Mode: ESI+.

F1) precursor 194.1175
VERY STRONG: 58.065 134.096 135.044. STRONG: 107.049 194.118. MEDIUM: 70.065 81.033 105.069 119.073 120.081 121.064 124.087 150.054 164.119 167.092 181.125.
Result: Fragments: 135.044 C8H7O2+, 134.096 C9H12N+. The ion is C11H16NO2+. Elutes at 3.1 min.

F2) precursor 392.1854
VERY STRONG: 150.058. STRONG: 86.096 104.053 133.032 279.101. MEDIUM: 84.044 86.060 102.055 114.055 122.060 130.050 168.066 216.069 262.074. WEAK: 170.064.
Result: Ion C16H30N3O6S+, likely [M+H]+ of C16H29N3O6S; structure open. Class: Carboxylic acids and derivatives. Elutes at 2.9 min.
Ranked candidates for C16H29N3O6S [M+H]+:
CCC(C)C(N)C(=O)NC(CCC(=O)NC(CCSC)C(=O)O)C(=O)O (in silico), p=8%
CSCCC(NC(=O)CCC(NC(=O)C(N)CC(C)C)C(=O)O)C(=O)O (in silico), p=6%
none of these, p=86%

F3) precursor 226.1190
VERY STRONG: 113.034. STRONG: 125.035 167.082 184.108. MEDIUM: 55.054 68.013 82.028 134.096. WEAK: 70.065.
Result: Fragment formulas: 167.082 C8H11N2O2+, 113.034 C4H5N2O2+. Ion C10H16N3O3+, likely [M+H]+ of C10H15N3O3; structure open. Elutes at 2.8 min.
Ranked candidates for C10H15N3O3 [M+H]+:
2-[(2,5-dioxopyrrol-1-yl)amino]-N,3-dimethylbutanamide, CNC(=O)C(NN1C(=O)C=CC1=O)C(C)C, p=11%
none of these, p=89%

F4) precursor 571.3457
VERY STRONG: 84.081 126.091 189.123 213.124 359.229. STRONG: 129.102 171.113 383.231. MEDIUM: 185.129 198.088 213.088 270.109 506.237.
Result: Fragment formulas: 359.229 C16H31N4O5+, 213.124 C10H17N2O3+, 126.091 C7H12NO+, 84.081 C5H10N+. Ion C26H47N6O8+, likely [M+H]+ of C26H46N6O8; structure open. Elutes at 2.6 min.
Ranked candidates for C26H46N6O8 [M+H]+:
CC(=O)NCCCCC(NC(=O)C(CCCCNC(C)=O)NC(=O)C(CCCCNC(C)=O)NC(C)=O)C(=O)O, p=49%
2,6-bis(2,6-diacetamidohexanoylamino)hexanoic acid, CC(=O)NCCCCC(NC(C)=O)C(=O)NCCCCC(NC(=O)C(CCCCNC(C)=O)NC(C)=O)C(=O)O, p=6%
none of these, p=45%

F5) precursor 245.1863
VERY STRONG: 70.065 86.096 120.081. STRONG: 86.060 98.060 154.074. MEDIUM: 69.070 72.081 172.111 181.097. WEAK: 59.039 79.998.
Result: Ion C12H25N2O3+, likely [M+H]+ of C12H24N2O3; structure open. Class: Carboxylic acids and derivatives. Elutes at 2.9 min.
Ranked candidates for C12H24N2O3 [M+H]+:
Isoleucylisoleucine, CCC(C)C(N)C(=O)NC(C(=O)O)C(C)CC, p=8%
H-Leu-Ile-OH, CCC(C)C(NC(=O)C(N)CC(C)C)C(=O)O, p=6%
Leucylleucine, CC(C)CC(N)C(=O)NC(CC(C)C)C(=O)O, p=5%
H-Ile-Leu-OH, CCC(C)C(N)C(=O)NC(CC(C)C)C(=O)O, p=4%
none of these, p=77%

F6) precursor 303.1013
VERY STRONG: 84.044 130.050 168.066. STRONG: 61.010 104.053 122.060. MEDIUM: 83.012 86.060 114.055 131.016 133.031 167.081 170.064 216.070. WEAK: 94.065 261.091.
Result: Assigned ions: 130.050 C5H8NO3+, 84.044 C4H6NO+. The ion is C12H19N2O5S+. Class: Carboxylic acids and derivatives. Elutes at 2.7 min.

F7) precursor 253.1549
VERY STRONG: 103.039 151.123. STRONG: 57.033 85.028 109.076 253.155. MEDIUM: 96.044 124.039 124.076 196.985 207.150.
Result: Fragments: 151.123 C9H15N2+, 103.039 C4H7O3+. Ion C13H21N2O3+, likely [M+H]+ of C13H20N2O3; structure open. Elutes at 2.9 min.

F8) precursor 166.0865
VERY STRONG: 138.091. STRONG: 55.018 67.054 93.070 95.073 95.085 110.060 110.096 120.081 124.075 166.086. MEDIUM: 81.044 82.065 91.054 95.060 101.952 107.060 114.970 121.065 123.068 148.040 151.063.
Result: The ion is C9H12NO2+. Elutes at 3.0 min.

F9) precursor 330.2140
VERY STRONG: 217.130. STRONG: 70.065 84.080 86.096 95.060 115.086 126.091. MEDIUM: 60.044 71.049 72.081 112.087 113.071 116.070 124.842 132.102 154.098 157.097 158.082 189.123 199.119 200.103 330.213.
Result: Fragment formulas: 217.130 C8H17N4O3+, 86.096 C5H12N+, 70.065 C4H8N+. Ion C14H28N5O4+, likely [M+H]+ of C14H27N5O4; structure open. Elutes at 2.8 min.

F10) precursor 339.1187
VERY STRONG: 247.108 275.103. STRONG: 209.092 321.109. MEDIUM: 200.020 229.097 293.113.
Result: Ion C15H19N2O7+, likely [M+H]+ of C15H18N2O7; structure open. Class: Carboxylic acids and derivatives. Elutes at 3.1 min.

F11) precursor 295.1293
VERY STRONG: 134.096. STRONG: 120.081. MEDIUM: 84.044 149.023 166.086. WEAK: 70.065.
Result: Fragment formulas: 166.086 C9H12NO2+, 149.023 C8H5O3+, 134.096 C9H12N+, 120.081 C8H10N+, 84.044 C4H6NO+. Ion C14H19N2O5+, likely [M+H]+ of C14H18N2O5; structure open. Elutes at 2.9 min.
Ranked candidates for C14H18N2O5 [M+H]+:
Glutamylphenylalanine, NC(CCC(=O)NC(Cc1ccccc1)C(=O)O)C(=O)O, p=30%
none of these, p=70%

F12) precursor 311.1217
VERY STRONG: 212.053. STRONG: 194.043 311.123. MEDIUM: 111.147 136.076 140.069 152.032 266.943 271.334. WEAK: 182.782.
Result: Assigned ions: 212.053 C7H11NNaO5+, 194.043 C7H9NNaO4+, 152.032 C5H7NNaO3+, 140.069 C5H11NNaO2+, 136.076 C8H10NO+. Ion C12H20N2NaO6+, likely [M+Na]+ of C12H20N2O6; structure open. Elutes at 2.7 min.
Ranked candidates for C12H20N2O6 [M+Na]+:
CC(=O)NC(CCC(=O)NC(C(=O)O)C(C)C)C(=O)O (in silico), p=19%
CCCC(NC(=O)CCC(NC(C)=O)C(=O)O)C(=O)O, p=8%
none of these, p=73%

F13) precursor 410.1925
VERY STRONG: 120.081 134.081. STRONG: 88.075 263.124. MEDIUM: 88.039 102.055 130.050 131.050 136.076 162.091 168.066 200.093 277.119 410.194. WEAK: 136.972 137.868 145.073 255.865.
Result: Main product ions: 263.124 C10H19N2O6+, 162.091 C10H12NO+, 136.076 C8H10NO+, 134.081 C5H12NO3+, 120.081 C8H10N+, 88.075 C4H10NO+. Ion C19H28N3O7+, likely [M+H]+ of C19H27N3O7; structure open. Elutes at 2.6 min.

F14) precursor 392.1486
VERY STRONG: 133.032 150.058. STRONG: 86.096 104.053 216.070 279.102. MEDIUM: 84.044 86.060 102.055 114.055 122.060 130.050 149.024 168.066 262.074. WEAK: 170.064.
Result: Ion C15H26N3O7S+, likely [M+H]+ of C15H25N3O7S; structure open. Elutes at 2.9 min.
Ranked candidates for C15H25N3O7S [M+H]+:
CSCCC(NC(=O)CCC(NC(=O)C(C)NC(C)=O)C(=O)O)C(=O)O (in silico), p=16%
none of these, p=84%

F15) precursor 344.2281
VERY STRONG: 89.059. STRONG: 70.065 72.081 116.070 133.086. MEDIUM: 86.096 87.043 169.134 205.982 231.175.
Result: The ion is C14H34NO8+. Class: Organooxygen compounds. Elutes at 3.0 min.

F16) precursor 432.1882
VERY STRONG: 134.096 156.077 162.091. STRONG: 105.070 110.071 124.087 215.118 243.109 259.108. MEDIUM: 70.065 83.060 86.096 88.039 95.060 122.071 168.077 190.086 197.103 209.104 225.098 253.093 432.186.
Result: Assigned ions: 215.118 C13H15N2O+, 162.091 C10H12NO+, 156.077 C6H10N3O2+, 134.096 C9H12N+, 124.087 C6H10N3+, 110.071 C5H8N3+. Ion C20H26N5O6+, likely [M+H]+ of C20H25N5O6; structure open. Class: Carboxylic acids and derivatives. Elutes at 2.7 min.

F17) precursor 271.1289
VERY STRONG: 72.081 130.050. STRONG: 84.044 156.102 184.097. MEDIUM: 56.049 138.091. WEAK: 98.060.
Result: Assigned ions: 156.102 C8H14NO2+, 130.050 C5H8NO3+, 84.044 C4H6NO+, 72.081 C4H10N+. The ion is C12H19N2O5+. Class: Carboxylic acids and derivatives. Elutes at 2.6 min.

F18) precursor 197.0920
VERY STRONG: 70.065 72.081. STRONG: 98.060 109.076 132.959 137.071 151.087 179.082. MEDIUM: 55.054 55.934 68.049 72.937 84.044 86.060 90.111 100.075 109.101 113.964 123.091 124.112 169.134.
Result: The ion is C9H13N2O3+. Elutes at 2.8 min.

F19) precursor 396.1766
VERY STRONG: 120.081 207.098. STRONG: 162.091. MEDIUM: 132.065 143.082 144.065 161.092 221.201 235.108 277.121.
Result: Ion C18H26N3O7+, likely [M+H]+ of C18H25N3O7; structure open. Elutes at 2.8 min.

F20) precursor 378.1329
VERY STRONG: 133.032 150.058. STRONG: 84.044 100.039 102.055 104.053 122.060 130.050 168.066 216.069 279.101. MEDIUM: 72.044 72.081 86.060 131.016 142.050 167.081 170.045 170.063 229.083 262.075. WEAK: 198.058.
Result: Ion C14H24N3O7S+, likely [M+H]+ of C14H23N3O7S; structure open. Elutes at 2.6 min.
Ranked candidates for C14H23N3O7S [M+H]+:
CSCCC(NC(=O)CCC(NC(=O)CNC(C)=O)C(=O)O)C(=O)O (in silico), p=19%
none of these, p=81%

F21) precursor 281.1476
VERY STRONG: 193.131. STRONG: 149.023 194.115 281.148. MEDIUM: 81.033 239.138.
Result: The ion is C12H22N2NaO4+. Elutes at 2.9 min.

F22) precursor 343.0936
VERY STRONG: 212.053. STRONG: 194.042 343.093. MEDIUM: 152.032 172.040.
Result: Ion C12H20N2NaO6S+, likely [M+Na]+ of C12H20N2O6S; structure open. Class: Carboxylic acids and derivatives. Elutes at 2.7 min.
Ranked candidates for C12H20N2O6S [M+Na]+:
CSCCC(NC(=O)CCC(NC(C)=O)C(=O)O)C(=O)O (in silico), p=20%
CSCCC(NC(=O)C(CCC(=O)O)NC(C)=O)C(=O)O (in silico), p=3%
none of these, p=77%

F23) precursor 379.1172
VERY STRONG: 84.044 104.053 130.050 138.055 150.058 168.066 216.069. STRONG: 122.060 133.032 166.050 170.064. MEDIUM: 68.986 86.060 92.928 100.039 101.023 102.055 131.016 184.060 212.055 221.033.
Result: Ion C14H23N2O8S+, likely [M+H]+ of C14H22N2O8S; structure open. Elutes at 2.8 min.
Ranked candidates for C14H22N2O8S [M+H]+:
CSCCC(NC(=O)CCC(NC(=O)CCC(=O)O)C(=O)O)C(=O)O (in silico), p=21%
none of these, p=79%

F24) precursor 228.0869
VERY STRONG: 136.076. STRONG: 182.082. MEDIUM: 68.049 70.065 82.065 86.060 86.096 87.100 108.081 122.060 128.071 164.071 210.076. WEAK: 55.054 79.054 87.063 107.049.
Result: Assigned ions: 182.082 C9H12NO3+, 136.076 C8H10NO+, 128.071 C6H10NO2+, 108.081 C7H10N+. The ion is C10H14NO5+. Elutes at 2.7 min.

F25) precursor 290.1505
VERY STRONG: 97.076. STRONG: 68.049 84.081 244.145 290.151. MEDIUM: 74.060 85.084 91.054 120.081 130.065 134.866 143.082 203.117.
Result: Ion C15H20N3O3+, likely [M+H]+ of C15H19N3O3; structure open. Elutes at 2.8 min.
Ranked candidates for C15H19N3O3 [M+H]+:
CC1=NCCC(C(=O)NC(Cc2ccccc2)C(=O)O)N1 (in silico), p=12%
none of these, p=88%

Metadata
Organism or sample type: Amycolatopsis japonicum
Acquired on: Orbitrap ID-X
Preparation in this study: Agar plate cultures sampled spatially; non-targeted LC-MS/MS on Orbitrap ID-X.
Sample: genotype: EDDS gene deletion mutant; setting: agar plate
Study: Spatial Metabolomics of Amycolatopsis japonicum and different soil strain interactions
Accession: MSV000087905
